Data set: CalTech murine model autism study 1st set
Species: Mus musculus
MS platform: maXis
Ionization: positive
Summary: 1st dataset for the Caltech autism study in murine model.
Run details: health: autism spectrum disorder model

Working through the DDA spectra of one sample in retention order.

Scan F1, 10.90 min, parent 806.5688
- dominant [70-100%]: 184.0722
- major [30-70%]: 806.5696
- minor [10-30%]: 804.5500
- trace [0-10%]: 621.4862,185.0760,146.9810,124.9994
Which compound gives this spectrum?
C46H81NO8P+; most likely C46H80NO8P as [M+H]+. No structure assigned. Class: Glycerophospholipids.
Assigned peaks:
  m/z 806.5696 C46H81NO8P+ (precursor)
  m/z 184.0722 C5H15NO4P+
  m/z 124.9994 C2H6O4P+

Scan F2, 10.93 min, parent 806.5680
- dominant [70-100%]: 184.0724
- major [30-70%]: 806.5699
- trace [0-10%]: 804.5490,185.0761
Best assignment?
C46H81NO8P+; most likely C46H80NO8P as [M+H]+. No structure assigned. Class: Glycerophospholipids.
Assigned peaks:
  m/z 806.5699 C46H81NO8P+ (precursor)
  m/z 184.0724 C5H15NO4P+

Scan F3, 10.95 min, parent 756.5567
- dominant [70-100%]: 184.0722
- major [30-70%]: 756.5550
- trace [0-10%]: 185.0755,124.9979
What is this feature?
C42H79NO8P+; most likely C42H78NO8P as [M+H]+. No structure assigned. Class: Glycerophospholipids.
Assigned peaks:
  m/z 756.5550 C42H79NO8P+ (precursor)
  m/z 184.0722 C5H15NO4P+

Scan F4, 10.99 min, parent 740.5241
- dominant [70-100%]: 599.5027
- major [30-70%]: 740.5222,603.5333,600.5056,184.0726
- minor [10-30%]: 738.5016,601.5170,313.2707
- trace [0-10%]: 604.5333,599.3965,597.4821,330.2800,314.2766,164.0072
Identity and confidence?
Composition C41H75NO8P+; not identified further. Class: Glycerophospholipids.
Assigned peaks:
  m/z 740.5222 C41H75NO8P+ (precursor)
  m/z 603.5333 C39H71O4+
  m/z 601.5170 C39H69O4+
  m/z 599.5027 C39H67O4+
  m/z 330.2800 C22H36NO+
  m/z 313.2707 C19H37O3+
  m/z 184.0726 C5H15NO4P+

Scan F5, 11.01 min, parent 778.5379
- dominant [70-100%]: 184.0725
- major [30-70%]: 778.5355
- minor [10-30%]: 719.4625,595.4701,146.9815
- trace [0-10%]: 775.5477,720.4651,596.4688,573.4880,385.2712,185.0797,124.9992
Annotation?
Lipid PC 36:6 (C44H76NO8P, [M+H]+); chains and positions are not fixed.
Assigned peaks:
  m/z 778.5355 C44H77NO8P+ (precursor)
  m/z 719.4625 C41H68O8P+ (loss of C3H9N)
  m/z 573.4880 C37H65O4+
  m/z 185.0797 C9H13O4+
  m/z 184.0725 C5H15NO4P+
  m/z 124.9992 C2H6O4P+

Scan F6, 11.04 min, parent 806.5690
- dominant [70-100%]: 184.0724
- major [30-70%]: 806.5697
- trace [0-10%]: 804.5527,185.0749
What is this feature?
Lipid: PC 38:6 (C46H80NO8P, [M+H]+). Sum composition; the individual chains are not resolved.
Assigned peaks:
  m/z 806.5697 C46H81NO8P+ (precursor)
  m/z 184.0724 C5H15NO4P+

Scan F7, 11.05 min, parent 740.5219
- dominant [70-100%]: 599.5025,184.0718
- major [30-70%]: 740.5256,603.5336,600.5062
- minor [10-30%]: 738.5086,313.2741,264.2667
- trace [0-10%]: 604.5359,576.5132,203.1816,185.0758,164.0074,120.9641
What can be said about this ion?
Composition C41H75NO8P+; not identified further. Class: Glycerophospholipids.
Assigned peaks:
  m/z 740.5256 C41H75NO8P+ (precursor)
  m/z 603.5336 C39H71O4+
  m/z 599.5025 C39H67O4+
  m/z 313.2741 C19H37O3+
  m/z 264.2667 C18H34N+
  m/z 184.0718 C5H15NO4P+

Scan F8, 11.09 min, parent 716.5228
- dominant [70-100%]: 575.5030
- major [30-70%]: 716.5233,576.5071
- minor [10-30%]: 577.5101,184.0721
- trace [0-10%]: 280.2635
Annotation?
Composition C39H75NO8P+; not identified further. Class: Glycerophospholipids.
Assigned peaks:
  m/z 716.5233 C39H75NO8P+ (precursor)
  m/z 575.5030 C37H67O4+
  m/z 280.2635 C18H34NO+
  m/z 184.0721 C5H15NO4P+

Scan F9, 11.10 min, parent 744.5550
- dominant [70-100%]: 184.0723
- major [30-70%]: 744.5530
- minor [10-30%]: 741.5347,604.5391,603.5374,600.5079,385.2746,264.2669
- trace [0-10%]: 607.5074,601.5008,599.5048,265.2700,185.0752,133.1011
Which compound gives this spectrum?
Composition C41H79NO8P+; not identified further. Class: Glycerophospholipids.
Assigned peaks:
  m/z 744.5530 C41H79NO8P+ (precursor)
  m/z 604.5391 C35H75NO4P+
  m/z 600.5079 C35H71NO4P+
  m/z 599.5048 C39H67O4+
  m/z 264.2669 C18H34N+
  m/z 184.0723 C5H15NO4P+
  m/z 133.1011 C10H13+

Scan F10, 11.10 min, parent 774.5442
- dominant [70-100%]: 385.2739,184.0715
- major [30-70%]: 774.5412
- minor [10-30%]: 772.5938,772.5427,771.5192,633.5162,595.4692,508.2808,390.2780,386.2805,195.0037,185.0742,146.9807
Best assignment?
Composition C45H77NO7P+; not identified further. Class: Glycerophospholipids.
Assigned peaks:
  m/z 774.5412 C45H77NO7P+ (precursor)
  m/z 508.2808 C27H43NO6P+
  m/z 385.2739 C25H37O3+
  m/z 195.0037 C5H8O6P+
  m/z 184.0715 C5H15NO4P+

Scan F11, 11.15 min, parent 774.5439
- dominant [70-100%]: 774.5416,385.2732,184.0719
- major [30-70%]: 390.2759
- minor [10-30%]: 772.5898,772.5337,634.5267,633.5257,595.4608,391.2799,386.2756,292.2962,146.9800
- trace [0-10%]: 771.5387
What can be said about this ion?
Composition C45H77NO7P+; not identified further. Class: Glycerophospholipids.
Assigned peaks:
  m/z 774.5416 C45H77NO7P+ (precursor)
  m/z 633.5257 C43H69O3+
  m/z 385.2732 C25H37O3+
  m/z 184.0719 C5H15NO4P+

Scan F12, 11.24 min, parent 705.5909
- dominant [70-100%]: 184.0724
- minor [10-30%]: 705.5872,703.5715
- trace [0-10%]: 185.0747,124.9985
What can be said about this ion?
sphingomyelin; SM 34:0;O2; C39H81N2O6P; [M+H]+. Only the total of carbons and double bonds is known.
Assigned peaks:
  m/z 705.5872 C39H82N2O6P+ (precursor)
  m/z 184.0724 C5H15NO4P+

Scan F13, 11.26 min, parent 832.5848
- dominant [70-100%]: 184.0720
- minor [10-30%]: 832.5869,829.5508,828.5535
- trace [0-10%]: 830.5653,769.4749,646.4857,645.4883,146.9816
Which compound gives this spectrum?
C48H83NO8P+; most likely C48H82NO8P as [M+H]+. No structure assigned. Class: Glycerophospholipids.
Assigned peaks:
  m/z 832.5869 C48H83NO8P+ (precursor)
  m/z 184.0720 C5H15NO4P+

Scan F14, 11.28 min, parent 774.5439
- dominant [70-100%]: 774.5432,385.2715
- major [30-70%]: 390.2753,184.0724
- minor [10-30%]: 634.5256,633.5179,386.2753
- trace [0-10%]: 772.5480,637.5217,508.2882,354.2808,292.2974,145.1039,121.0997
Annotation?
Composition C45H77NO7P+; not identified further. Class: Glycerophospholipids.
Assigned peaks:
  m/z 774.5432 C45H77NO7P+ (precursor)
  m/z 292.2974 C20H38N+
  m/z 184.0724 C5H15NO4P+
  m/z 121.0997 C9H13+

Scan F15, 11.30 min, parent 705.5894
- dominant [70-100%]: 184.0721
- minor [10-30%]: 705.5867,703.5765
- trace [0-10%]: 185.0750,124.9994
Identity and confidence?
SM 34:0;O2, C39H81N2O6P, [M+H]+; sphingomyelin by its class-specific fragments.
Assigned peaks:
  m/z 705.5867 C39H82N2O6P+ (precursor)
  m/z 184.0721 C5H15NO4P+
  m/z 124.9994 C2H6O4P+

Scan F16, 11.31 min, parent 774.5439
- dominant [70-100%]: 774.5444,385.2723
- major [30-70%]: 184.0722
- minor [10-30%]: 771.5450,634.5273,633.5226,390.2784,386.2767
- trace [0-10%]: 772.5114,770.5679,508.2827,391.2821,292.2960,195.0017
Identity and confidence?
Composition C45H77NO7P+; not identified further. Class: Glycerophospholipids.
Assigned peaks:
  m/z 774.5444 C45H77NO7P+ (precursor)
  m/z 633.5226 C43H69O3+
  m/z 508.2827 C27H43NO6P+
  m/z 390.2784 C27H36NO+
  m/z 184.0722 C5H15NO4P+

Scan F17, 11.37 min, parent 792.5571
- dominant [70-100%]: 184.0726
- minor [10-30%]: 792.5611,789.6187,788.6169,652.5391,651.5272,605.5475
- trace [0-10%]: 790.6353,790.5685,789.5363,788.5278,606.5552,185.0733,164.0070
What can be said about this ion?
Lipid PE 40:6 (C45H78NO8P, [M+H]+); chains and positions are not fixed.
Assigned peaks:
  m/z 652.5391 C39H75NO4P+
  m/z 605.5475 C39H73O4+
  m/z 184.0726 C5H15NO4P+

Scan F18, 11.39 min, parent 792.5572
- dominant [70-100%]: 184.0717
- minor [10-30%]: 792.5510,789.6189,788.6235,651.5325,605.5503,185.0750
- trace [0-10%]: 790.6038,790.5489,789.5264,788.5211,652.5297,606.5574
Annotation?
Composition C45H79NO8P+; not identified further. Class: Glycerophospholipids.
Assigned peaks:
  m/z 651.5325 C43H71O4+
  m/z 605.5503 C39H73O4+
  m/z 184.0717 C5H15NO4P+

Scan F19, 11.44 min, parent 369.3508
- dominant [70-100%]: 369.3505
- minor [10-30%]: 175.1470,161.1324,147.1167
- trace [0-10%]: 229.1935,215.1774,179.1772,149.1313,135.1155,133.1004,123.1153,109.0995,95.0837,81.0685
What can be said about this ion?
Composition C27H45+; not identified further. Class: Steroids and steroid derivatives.
Assigned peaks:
  m/z 369.3505 C27H45+ (precursor)
  m/z 229.1935 C17H25+
  m/z 215.1774 C16H23+
  m/z 175.1470 C13H19+
  m/z 161.1324 C12H17+
  m/z 149.1313 C11H17+
  m/z 147.1167 C11H15+
  m/z 135.1155 C10H15+
  m/z 133.1004 C10H13+
  m/z 123.1153 C9H15+
  m/z 81.0685 C6H9+

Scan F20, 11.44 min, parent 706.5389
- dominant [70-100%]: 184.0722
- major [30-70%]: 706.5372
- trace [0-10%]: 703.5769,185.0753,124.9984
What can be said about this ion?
Fragments are those of a phosphatidylcholine. Mass fits PC 30:0, C38H76NO8P, as [M+H]+.
Assigned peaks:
  m/z 706.5372 C38H77NO8P+ (precursor)
  m/z 184.0722 C5H15NO4P+
  m/z 124.9984 C2H6O4P+

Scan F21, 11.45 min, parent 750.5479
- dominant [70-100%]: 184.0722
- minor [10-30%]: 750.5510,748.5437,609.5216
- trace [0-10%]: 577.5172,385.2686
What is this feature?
Composition C43H77NO7P+; not identified further. Class: Glycerophospholipids.
Assigned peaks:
  m/z 609.5216 C41H69O3+
  m/z 577.5172 C37H69O4+
  m/z 385.2686 C18H42O6P+
  m/z 184.0722 C5H15NO4P+

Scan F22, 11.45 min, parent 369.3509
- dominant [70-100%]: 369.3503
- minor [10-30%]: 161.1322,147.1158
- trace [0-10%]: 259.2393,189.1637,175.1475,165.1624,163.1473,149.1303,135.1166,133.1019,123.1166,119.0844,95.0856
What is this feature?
Composition C27H45+; not identified further. Class: Steroids and steroid derivatives.
Assigned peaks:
  m/z 369.3503 C27H45+ (precursor)
  m/z 259.2393 C19H31+
  m/z 189.1637 C14H21+
  m/z 175.1475 C13H19+
  m/z 165.1624 C12H21+
  m/z 163.1473 C12H19+
  m/z 161.1322 C12H17+
  m/z 147.1158 C11H15+
  m/z 135.1166 C10H15+
  m/z 133.1019 C10H13+
  m/z 123.1166 C9H15+
  m/z 119.0844 C9H11+
  m/z 95.0856 C7H11+

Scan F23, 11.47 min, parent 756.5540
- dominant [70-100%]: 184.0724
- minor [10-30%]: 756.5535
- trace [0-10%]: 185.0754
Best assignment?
PC 34:3, C42H78NO8P, [M+H]+; phosphatidylcholine by its class-specific fragments. Sum composition; the individual chains are not resolved.
Assigned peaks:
  m/z 756.5535 C42H79NO8P+ (precursor)
  m/z 184.0724 C5H15NO4P+

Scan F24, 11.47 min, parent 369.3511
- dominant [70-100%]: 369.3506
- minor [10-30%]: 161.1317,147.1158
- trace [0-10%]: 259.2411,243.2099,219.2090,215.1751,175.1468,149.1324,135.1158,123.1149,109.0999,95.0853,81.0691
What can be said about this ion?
Composition C27H45+; not identified further. Class: Steroids and steroid derivatives.
Assigned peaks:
  m/z 369.3506 C27H45+ (precursor)
  m/z 259.2411 C19H31+
  m/z 243.2099 C18H27+
  m/z 219.2090 C16H27+
  m/z 175.1468 C13H19+
  m/z 161.1317 C12H17+
  m/z 149.1324 C11H17+
  m/z 147.1158 C11H15+
  m/z 135.1158 C10H15+
  m/z 109.0999 C8H13+
  m/z 95.0853 C7H11+
  m/z 81.0691 C6H9+

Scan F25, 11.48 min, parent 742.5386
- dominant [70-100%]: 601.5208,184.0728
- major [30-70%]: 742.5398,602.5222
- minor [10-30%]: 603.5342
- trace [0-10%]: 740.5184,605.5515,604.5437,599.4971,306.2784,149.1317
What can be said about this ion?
Composition C41H77NO8P+; not identified further. Class: Glycerophospholipids.
Assigned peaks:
  m/z 742.5398 C41H77NO8P+ (precursor)
  m/z 605.5515 C39H73O4+
  m/z 603.5342 C39H71O4+
  m/z 601.5208 C39H69O4+
  m/z 306.2784 C20H36NO+
  m/z 184.0728 C5H15NO4P+
  m/z 149.1317 C11H17+

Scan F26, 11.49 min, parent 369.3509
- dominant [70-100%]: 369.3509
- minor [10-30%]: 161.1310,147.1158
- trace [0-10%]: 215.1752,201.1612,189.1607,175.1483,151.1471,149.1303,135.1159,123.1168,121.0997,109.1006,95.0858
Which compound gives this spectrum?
Composition C27H45+; not identified further. Class: Steroids and steroid derivatives.
Assigned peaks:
  m/z 369.3509 C27H45+ (precursor)
  m/z 175.1483 C13H19+
  m/z 161.1310 C12H17+
  m/z 151.1471 C11H19+
  m/z 147.1158 C11H15+
  m/z 135.1159 C10H15+
  m/z 123.1168 C9H15+
  m/z 121.0997 C9H13+
  m/z 109.1006 C8H13+
  m/z 95.0858 C7H11+

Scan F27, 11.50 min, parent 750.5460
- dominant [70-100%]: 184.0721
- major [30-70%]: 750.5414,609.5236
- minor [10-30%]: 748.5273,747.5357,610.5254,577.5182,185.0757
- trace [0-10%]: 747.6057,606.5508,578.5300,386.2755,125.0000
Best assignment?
Composition C43H77NO7P+; not identified further. Class: Glycerophospholipids.
Assigned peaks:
  m/z 750.5414 C43H77NO7P+ (precursor)
  m/z 609.5236 C41H69O3+
  m/z 578.5300 C40H68NO+
  m/z 577.5182 C37H69O4+
  m/z 184.0721 C5H15NO4P+
  m/z 125.0000 C2H6O4P+

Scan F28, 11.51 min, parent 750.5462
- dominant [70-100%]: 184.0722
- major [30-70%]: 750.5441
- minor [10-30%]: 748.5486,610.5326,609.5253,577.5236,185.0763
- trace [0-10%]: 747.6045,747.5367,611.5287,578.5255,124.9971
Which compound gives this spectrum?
Composition C43H77NO7P+; not identified further. Class: Glycerophospholipids.
Assigned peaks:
  m/z 750.5441 C43H77NO7P+ (precursor)
  m/z 610.5326 C37H73NO3P+
  m/z 609.5253 C41H69O3+
  m/z 577.5236 C40H67NO+•
  m/z 184.0722 C5H15NO4P+

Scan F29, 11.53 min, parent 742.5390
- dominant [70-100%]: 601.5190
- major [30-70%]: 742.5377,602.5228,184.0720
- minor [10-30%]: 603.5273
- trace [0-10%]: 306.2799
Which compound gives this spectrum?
Composition C41H77NO8P+; not identified further. Class: Glycerophospholipids.
Assigned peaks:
  m/z 742.5377 C41H77NO8P+ (precursor)
  m/z 601.5190 C39H69O4+
  m/z 306.2799 C20H36NO+
  m/z 184.0720 C5H15NO4P+

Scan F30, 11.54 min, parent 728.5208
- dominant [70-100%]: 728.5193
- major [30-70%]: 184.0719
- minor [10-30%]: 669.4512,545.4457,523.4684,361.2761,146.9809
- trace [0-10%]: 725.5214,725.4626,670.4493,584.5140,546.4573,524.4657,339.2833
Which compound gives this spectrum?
Composition C38H76NNaO8P+; not identified further. Class: Glycerophospholipids. This ion alone may not settle the call.
Assigned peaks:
  m/z 728.5193 C38H76NNaO8P+ (precursor)
  m/z 361.2761 C26H35N+•
  m/z 339.2833 C19H40NaO3+
  m/z 146.9809 C2H5NaO4P+
